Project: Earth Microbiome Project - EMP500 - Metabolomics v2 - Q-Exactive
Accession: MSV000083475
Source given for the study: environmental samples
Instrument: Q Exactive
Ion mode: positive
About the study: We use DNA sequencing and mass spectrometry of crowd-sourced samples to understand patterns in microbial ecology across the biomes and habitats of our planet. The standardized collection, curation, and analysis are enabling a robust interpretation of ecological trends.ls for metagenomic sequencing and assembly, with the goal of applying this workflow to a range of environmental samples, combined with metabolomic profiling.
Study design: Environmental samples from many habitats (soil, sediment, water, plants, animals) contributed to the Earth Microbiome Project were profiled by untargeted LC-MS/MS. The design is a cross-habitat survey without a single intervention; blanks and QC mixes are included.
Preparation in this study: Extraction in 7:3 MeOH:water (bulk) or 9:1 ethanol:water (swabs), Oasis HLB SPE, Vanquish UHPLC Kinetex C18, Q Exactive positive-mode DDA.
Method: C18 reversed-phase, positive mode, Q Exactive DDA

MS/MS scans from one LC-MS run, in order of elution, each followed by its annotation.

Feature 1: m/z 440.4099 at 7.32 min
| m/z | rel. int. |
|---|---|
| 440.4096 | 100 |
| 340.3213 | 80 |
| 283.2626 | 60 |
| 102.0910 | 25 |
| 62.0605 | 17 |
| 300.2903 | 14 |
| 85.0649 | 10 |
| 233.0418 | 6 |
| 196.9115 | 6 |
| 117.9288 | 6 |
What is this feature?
C27H54NO3+; most likely C27H53NO3 as [M+H]+. No structure assigned. Likely class: Fatty Acyls.
Structure candidates for C27H53NO3 [M+H]+, most likely first: CCCCCCCCCCCCCCCC(=O)OCCN1C(C)(C)CC(O)CC1(C)C (in silico) (0.20); other (0.80)

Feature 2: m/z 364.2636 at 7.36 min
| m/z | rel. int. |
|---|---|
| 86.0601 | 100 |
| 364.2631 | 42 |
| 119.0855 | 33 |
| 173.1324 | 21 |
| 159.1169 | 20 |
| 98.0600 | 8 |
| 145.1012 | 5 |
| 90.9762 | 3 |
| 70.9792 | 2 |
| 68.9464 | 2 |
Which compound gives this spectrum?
The ion is C25H34NO+.

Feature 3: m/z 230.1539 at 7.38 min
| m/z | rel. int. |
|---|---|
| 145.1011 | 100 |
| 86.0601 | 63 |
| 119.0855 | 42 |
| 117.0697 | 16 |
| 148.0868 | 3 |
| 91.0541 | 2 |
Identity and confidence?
The ion is C15H20NO+.

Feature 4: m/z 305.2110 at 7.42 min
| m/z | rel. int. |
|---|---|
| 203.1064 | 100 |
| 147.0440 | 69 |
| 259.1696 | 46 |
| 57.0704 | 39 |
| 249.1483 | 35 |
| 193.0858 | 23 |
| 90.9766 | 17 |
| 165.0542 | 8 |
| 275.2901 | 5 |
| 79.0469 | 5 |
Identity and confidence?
The ion is C19H29O3+. Likely class: Cinnamic acids and derivatives.

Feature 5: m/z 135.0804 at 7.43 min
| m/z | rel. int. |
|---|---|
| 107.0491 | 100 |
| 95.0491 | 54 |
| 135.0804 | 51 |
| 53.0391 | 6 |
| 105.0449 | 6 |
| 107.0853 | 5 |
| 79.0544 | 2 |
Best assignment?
The ion is C9H11O+. Likely class: Phenol ethers.

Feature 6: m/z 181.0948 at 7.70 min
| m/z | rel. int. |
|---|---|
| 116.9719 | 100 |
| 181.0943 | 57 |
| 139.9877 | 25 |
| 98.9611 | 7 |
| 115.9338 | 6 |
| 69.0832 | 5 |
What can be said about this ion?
Not annotated.

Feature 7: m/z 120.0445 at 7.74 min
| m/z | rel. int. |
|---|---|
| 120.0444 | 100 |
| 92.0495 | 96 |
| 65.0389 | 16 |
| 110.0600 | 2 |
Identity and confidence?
C7H7NO2, seen as [M+H-H2O]+; assigned to 2-Aminobenzoic acid, Nc1ccccc1C(=O)O.
Structure candidates for C7H7NO2 [M+H-H2O]+, most likely first: 2-Aminobenzoic acid, Nc1ccccc1C(=O)O (0.94); other (0.06)

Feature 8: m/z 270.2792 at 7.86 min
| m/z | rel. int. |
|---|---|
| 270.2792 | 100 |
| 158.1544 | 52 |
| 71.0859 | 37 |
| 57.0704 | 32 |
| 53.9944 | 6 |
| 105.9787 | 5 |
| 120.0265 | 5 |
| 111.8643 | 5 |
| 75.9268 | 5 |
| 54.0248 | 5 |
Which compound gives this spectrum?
C17H36NO+; most likely C17H35NO as [M+H]+. No structure assigned.
Structure candidates for C17H35NO [M+H]+, most likely first: N,N-bis(2-ethylhexyl)formamide, CCCCC(CC)CN(C=O)CC(CC)CCCC (0.28); N,N-dioctylformamide, CCCCCCCCN(C=O)CCCCCCCC (0.06); N-octylnonanamide, CCCCCCCCNC(=O)CCCCCCCC (0.04); other (0.62)

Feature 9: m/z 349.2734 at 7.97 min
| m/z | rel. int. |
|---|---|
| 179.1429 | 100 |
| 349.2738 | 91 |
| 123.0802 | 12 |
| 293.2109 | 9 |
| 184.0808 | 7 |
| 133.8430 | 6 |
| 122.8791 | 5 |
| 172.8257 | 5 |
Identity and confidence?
The ion is C22H37O3+.

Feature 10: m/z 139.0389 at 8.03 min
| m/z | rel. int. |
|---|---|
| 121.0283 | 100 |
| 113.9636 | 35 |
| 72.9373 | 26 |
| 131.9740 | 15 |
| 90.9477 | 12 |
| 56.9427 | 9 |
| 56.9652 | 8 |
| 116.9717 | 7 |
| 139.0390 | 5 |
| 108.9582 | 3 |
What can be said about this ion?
C7H7O3+; most likely C7H6O3 as [M+H]+. No structure assigned.
Structure candidates for C7H6O3 [M+H]+, most likely first: Salicylic acid, O=C(O)c1ccccc1O (0.48); oxepine-3-carboxylic acid, O=C(O)C1=COC=CC=C1 (0.04); oxepine-4-carboxylic acid, O=C(O)C1=CC=COC=C1 (0.03); other (0.45)

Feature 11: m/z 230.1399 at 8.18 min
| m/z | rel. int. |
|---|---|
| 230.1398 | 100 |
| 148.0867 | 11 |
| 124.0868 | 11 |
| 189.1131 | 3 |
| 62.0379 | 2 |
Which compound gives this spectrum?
The ion is C12H16N5+.

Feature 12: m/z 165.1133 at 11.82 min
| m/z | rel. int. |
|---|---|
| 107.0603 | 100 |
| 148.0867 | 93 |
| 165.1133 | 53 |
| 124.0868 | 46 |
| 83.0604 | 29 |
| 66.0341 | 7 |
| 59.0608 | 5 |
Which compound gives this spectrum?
The ion is C8H13N4+.
